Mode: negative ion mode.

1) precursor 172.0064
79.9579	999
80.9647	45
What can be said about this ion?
Ion C6H6NO3S-, likely [M-H]- of C6H7NO3S; structure open. Estimated probability 0.98. Observed at 2.0 min. CE 30.
Candidates for C6H7NO3S [M-H]-, with the chance of each: 0.31 Metanilic acid, Nc1cccc(S(=O)(=O)O)c1; 0.17 Sulfanilic acid, Nc1ccc(S(=O)(=O)O)cc1; 0.11 Aniline-2-sulfonic acid, Nc1ccccc1S(=O)(=O)O; 0.03 7-azabicyclo[2.2.1]hepta-2,5-diene-2-sulfonic acid, O=S(=O)(O)C1=CC2C=CC1N2; 0.38 none of these
Peak formulas, by exact mass: 80.9647 = HO3S- loss of C6H5N

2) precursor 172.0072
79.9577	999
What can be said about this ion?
Ion C6H6NO3S-, likely [M-H]- of C6H7NO3S; structure open. Estimated probability 0.98. Observed at 2.0 min. CE 30.
Candidates for C6H7NO3S [M-H]-, with the chance of each: 0.31 Metanilic acid, Nc1cccc(S(=O)(=O)O)c1; 0.17 Sulfanilic acid, Nc1ccc(S(=O)(=O)O)cc1; 0.11 Aniline-2-sulfonic acid, Nc1ccccc1S(=O)(=O)O; 0.03 7-azabicyclo[2.2.1]hepta-2,5-diene-2-sulfonic acid, O=S(=O)(O)C1=CC2C=CC1N2; 0.38 none of these

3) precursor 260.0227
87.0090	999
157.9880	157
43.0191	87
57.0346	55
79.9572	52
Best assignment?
Level 4: C9H11NO6S | [M-H]-. Observed at 2.0 min. CE 30.
Peak formulas, by exact mass: 87.0090 = C3H3O3-; 57.0346 = C3H5O-; 43.0191 = C2H3O-

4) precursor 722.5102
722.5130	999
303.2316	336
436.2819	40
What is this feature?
Ion C41H73NO7P-, likely [M-H]- of C41H74NO7P; structure open. Class: Glycerophospholipids. Estimated probability 0.99. Observed at 2.1 min. CE 30.
Peak formulas, by exact mass: 722.5130 = C41H73NO7P- precursor; 436.2819 = C21H43NO6P-; 303.2316 = C20H31O2-

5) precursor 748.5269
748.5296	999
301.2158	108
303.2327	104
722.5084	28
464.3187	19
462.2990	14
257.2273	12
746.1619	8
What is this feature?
Ion C43H75NO7P-, likely [M-H]- of C43H76NO7P; structure open. Class: Glycerophospholipids. Estimated probability 0.99. Observed at 2.1 min. CE 30.
Peak formulas, by exact mass: 748.5296 = C43H75NO7P- precursor; 722.5084 = C41H73NO7P- loss of C2H2; 462.2990 = C23H45NO6P-; 303.2327 = C20H31O2-; 301.2158 = C20H29O2-; 257.2273 = C19H29-

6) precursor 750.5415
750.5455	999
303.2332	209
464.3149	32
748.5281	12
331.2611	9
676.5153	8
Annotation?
Lipid PE O-38:5 (C43H78NO7P, [M-H]-); chains and positions are not fixed. Estimated probability 0.91. Observed at 2.1 min. CE 30.
Peak formulas, by exact mass: 750.5455 = C43H77NO7P- precursor; 464.3149 = C23H47NO6P-; 303.2332 = C20H31O2-

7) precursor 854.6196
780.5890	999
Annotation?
Ion C48H89NO9P-, likely [M+CH3COO]- of C46H86NO7P; structure open. Class: Glycerophospholipids. Estimated probability 0.94. Observed at 2.2 min. CE 30.
Peak formulas, by exact mass: 780.5890 = C45H83NO7P- loss of C3H6O2

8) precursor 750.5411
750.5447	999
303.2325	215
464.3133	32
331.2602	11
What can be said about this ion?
Lipid PE O-38:5 (C43H78NO7P, [M-H]-); chains and positions are not fixed. Estimated probability 0.91. Observed at 2.2 min. CE 30.
Peak formulas, by exact mass: 750.5447 = C43H77NO7P- precursor; 464.3133 = C23H47NO6P-; 303.2325 = C20H31O2-

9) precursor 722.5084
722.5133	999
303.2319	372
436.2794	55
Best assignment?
Ion C41H73NO7P-, likely [M-H]- of C41H74NO7P; structure open. Class: Glycerophospholipids. Estimated probability 1.00. Observed at 2.2 min. CE 30.
Peak formulas, by exact mass: 722.5133 = C41H73NO7P- precursor; 303.2319 = C20H31O2-

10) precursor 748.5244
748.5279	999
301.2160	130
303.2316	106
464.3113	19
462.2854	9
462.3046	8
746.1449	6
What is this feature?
Ion C43H75NO7P-, likely [M-H]- of C43H76NO7P; structure open. Estimated probability 0.96. Observed at 2.2 min. CE 30.
Peak formulas, by exact mass: 748.5279 = C43H75NO7P- precursor; 464.3113 = C23H47NO6P-; 303.2316 = C20H31O2-; 301.2160 = C20H29O2-

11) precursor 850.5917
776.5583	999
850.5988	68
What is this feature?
Lipid PC O-38:6 (C46H82NO7P, [M+CH3COO]-); chains and positions are not fixed. Estimated probability 0.91. Observed at 2.2 min. CE 30.
Peak formulas, by exact mass: 850.5988 = C48H85NO9P- precursor; 776.5583 = C45H79NO7P- loss of C3H6O2

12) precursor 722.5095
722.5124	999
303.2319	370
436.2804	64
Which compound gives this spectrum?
Ion C41H73NO7P-, likely [M-H]- of C41H74NO7P; structure open. Class: Glycerophospholipids. Estimated probability 1.00. Observed at 2.2 min. CE 30.
Peak formulas, by exact mass: 722.5124 = C41H73NO7P- precursor; 436.2804 = C21H43NO6P-; 303.2319 = C20H31O2-

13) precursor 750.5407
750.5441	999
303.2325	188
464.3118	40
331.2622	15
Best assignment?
Lipid PE O-38:5 (C43H78NO7P, [M-H]-); chains and positions are not fixed. Estimated probability 0.91. Observed at 2.2 min. CE 30.
Peak formulas, by exact mass: 750.5441 = C43H77NO7P- precursor; 464.3118 = C23H47NO6P-; 331.2622 = C22H35O2-; 303.2325 = C20H31O2-

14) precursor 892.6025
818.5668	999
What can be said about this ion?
Lipid PC 40:6 (C48H84NO8P, [M+CH3COO]-); chains and positions are not fixed. Estimated probability 0.91. Observed at 2.2 min. CE 30.
Peak formulas, by exact mass: 818.5668 = C47H81NO8P- loss of C3H6O2

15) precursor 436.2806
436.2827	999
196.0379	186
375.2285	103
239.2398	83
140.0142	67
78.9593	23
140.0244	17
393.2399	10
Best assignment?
Ion formula C21H43NO6P-; adduct and structure open. Class: Glycerophospholipids. Possibly formed in the source. Estimated probability 1.00. Observed at 2.3 min. CE 30.
Peak formulas, by exact mass: 436.2827 = C21H43NO6P- precursor; 393.2399 = C19H38O6P- loss of C2H5N; 375.2285 = C19H36O5P- loss of C2H7NO; 196.0379 = C5H11NO5P-; 78.9593 = O3P-

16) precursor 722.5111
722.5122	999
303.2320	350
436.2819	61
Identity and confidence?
Ion C41H73NO7P-, likely [M-H]- of C41H74NO7P; structure open. Class: Glycerophospholipids. Estimated probability 0.99. Observed at 2.3 min. CE 30.
Peak formulas, by exact mass: 722.5122 = C41H73NO7P- precursor; 436.2819 = C21H43NO6P-; 303.2320 = C20H31O2-

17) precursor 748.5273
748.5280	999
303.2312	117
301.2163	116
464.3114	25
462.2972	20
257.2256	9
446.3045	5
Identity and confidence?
Ion C43H75NO7P-, likely [M-H]- of C43H76NO7P; structure open. Class: Glycerophospholipids. Estimated probability 0.99. Observed at 2.3 min. CE 30.
Peak formulas, by exact mass: 748.5280 = C43H75NO7P- precursor; 464.3114 = C23H47NO6P-; 462.2972 = C23H45NO6P-; 446.3045 = C23H45NO5P-; 303.2312 = C20H31O2-; 301.2163 = C20H29O2-; 257.2256 = C19H29-

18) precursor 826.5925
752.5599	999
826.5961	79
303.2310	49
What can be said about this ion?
Ion C46H85NO9P-, likely [M+CH3COO]- of C44H82NO7P; structure open. Class: Glycerophospholipids. Estimated probability 0.92. Observed at 2.3 min. CE 30.
Peak formulas, by exact mass: 826.5961 = C46H85NO9P- precursor; 752.5599 = C43H79NO7P- loss of C3H6O2; 303.2310 = C20H31O2-

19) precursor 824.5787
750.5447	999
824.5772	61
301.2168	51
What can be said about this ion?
Ion formula C46H83NO9P-; adduct and structure open. Class: Glycerophospholipids. Estimated probability 0.99. Observed at 2.3 min. CE 30.
Peak formulas, by exact mass: 824.5772 = C46H83NO9P- precursor; 750.5447 = C43H77NO7P- loss of C3H6O2; 301.2168 = C20H29O2-

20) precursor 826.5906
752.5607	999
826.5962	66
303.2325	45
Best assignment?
Lipid PC O-36:4 (C44H82NO7P, [M+CH3COO]-); chains and positions are not fixed. Estimated probability 0.93. Observed at 2.3 min. CE 30.
Peak formulas, by exact mass: 826.5962 = C46H85NO9P- precursor; 752.5607 = C43H79NO7P- loss of C3H6O2; 303.2325 = C20H31O2-

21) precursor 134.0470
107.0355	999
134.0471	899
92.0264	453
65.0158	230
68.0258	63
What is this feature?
Neutral formula C5H5N5 ([M-H]-); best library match Adenine, SMILES Nc1ncnc2[nH]cnc12. Stereochemistry is not determined. Observed at 2.5 min. CE 30.
Peak formulas, by exact mass: 134.0471 = C5H4N5- precursor; 107.0355 = C4H3N4- loss of HCN

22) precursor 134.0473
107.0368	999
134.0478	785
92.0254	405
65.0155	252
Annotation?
Adenine, C5H5N5, [M-H]-, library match (level 2). SMILES Nc1ncnc2[nH]cnc12. Observed at 2.5 min. CE 30.
Peak formulas, by exact mass: 134.0478 = C5H4N5- precursor; 107.0368 = C4H3N4- loss of HCN; 92.0254 = C4H2N3- loss of CH2N2

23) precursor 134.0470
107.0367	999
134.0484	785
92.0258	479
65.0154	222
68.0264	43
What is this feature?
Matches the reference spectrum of Adenine. Formula C5H5N5, ion [M-H]-, structure Nc1ncnc2[nH]cnc12. Class: Imidazopyrimidines. Observed at 2.6 min. CE 30.
Peak formulas, by exact mass: 134.0484 = C5H4N5- precursor; 107.0367 = C4H3N4- loss of HCN; 92.0258 = C4H2N3- loss of CH2N2; 65.0154 = C3HN2- loss of C2H3N3

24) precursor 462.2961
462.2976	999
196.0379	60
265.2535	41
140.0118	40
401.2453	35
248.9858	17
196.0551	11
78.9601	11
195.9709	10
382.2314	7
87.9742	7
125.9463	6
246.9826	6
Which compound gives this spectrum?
Ion formula C23H45NO6P-; adduct and structure open. Class: Glycerophospholipids. Estimated probability 0.99. Observed at 2.8 min. CE 30.
Peak formulas, by exact mass: 462.2976 = C23H45NO6P- precursor; 401.2453 = C21H38O5P- loss of C2H7NO; 265.2535 = C18H33O-; 196.0379 = C5H11NO5P-; 140.0118 = C2H7NO4P-

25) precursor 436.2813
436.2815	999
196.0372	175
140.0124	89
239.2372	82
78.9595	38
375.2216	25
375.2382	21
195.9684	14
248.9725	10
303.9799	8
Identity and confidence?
Ion formula C21H43NO6P-; adduct and structure open. Class: Glycerophospholipids. Estimated probability 1.00. Observed at 2.9 min. CE 30.
Peak formulas, by exact mass: 436.2815 = C21H43NO6P- precursor; 239.2372 = C16H31O-; 196.0372 = C5H11NO5P-; 140.0124 = C2H7NO4P-; 78.9595 = O3P-

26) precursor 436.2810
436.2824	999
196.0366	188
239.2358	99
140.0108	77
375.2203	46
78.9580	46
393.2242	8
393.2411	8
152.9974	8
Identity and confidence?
Ion formula C21H43NO6P-; adduct and structure open. Estimated probability 1.00. Observed at 3.0 min. CE 30.
Peak formulas, by exact mass: 436.2824 = C21H43NO6P- precursor; 393.2411 = C19H38O6P- loss of C2H5N; 196.0366 = C5H11NO5P-; 140.0108 = C2H7NO4P-; 78.9580 = O3P-

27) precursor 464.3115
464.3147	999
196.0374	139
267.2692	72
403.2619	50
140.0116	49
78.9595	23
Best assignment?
Ion formula C23H47NO6P-; adduct and structure open. Class: Glycerophospholipids. Estimated probability 1.00. Observed at 3.0 min. CE 30.
Peak formulas, by exact mass: 464.3147 = C23H47NO6P- precursor; 403.2619 = C21H40O5P- loss of C2H7NO; 267.2692 = C18H35O-; 196.0374 = C5H11NO5P-; 140.0116 = C2H7NO4P-; 78.9595 = O3P-

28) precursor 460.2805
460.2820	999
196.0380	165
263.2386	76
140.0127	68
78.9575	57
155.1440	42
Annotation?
Ion formula C23H43NO6P-; adduct and structure open. Class: Glycerophospholipids. Estimated probability 1.00. Observed at 3.0 min. CE 30.
Peak formulas, by exact mass: 460.2820 = C23H43NO6P- precursor; 263.2386 = C18H31O-; 196.0380 = C5H11NO5P-; 155.1440 = C10H19O-

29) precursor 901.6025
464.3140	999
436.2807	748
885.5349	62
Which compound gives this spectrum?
Ion formula C44H91N2O12P2-; adduct and structure open. Class: Glycerophospholipids. This ion alone may not settle the call. Estimated probability 0.95. Observed at 3.0 min. CE 30.
Peak formulas, by exact mass: 436.2807 = C21H43NO6P-

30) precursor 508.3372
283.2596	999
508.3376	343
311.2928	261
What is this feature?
Level 3: LPE 20:0 | C25H52NO7P | [M-H]-. Observed at 3.0 min. CE 30.

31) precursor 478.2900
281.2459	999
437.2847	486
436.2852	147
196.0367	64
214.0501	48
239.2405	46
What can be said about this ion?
LPE 18:1, C23H46NO7P, [M-H]-; lysophosphatidylethanolamine by its class-specific fragments. The chain is known only by its carbons and double bonds. Observed at 3.1 min. CE 30.
Peak formulas, by exact mass: 196.0367 = C5H11NO5P-

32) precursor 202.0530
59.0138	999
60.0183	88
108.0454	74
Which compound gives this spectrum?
Precursor ion composition C8H12NO3S-; no structure assigned. Observed at 3.1 min. CE 30.
Peak formulas, by exact mass: 108.0454 = C6H6NO- loss of C2H6O2S; 59.0138 = C2H3O2-

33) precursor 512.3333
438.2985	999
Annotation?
Ion formula C24H51NO8P-; adduct and structure open. This ion alone may not settle the call. Estimated probability 0.94. Observed at 3.3 min. CE 30.
Peak formulas, by exact mass: 438.2985 = C21H45NO6P- loss of C3H6O2

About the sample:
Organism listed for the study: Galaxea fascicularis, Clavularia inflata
MS platform: ABI Sciex 6600 TripleTOF
Method: HILIC, negative mode
Material: whole coral holobiont
Treatment: heat stress (33 °C)
Time: 72 h
This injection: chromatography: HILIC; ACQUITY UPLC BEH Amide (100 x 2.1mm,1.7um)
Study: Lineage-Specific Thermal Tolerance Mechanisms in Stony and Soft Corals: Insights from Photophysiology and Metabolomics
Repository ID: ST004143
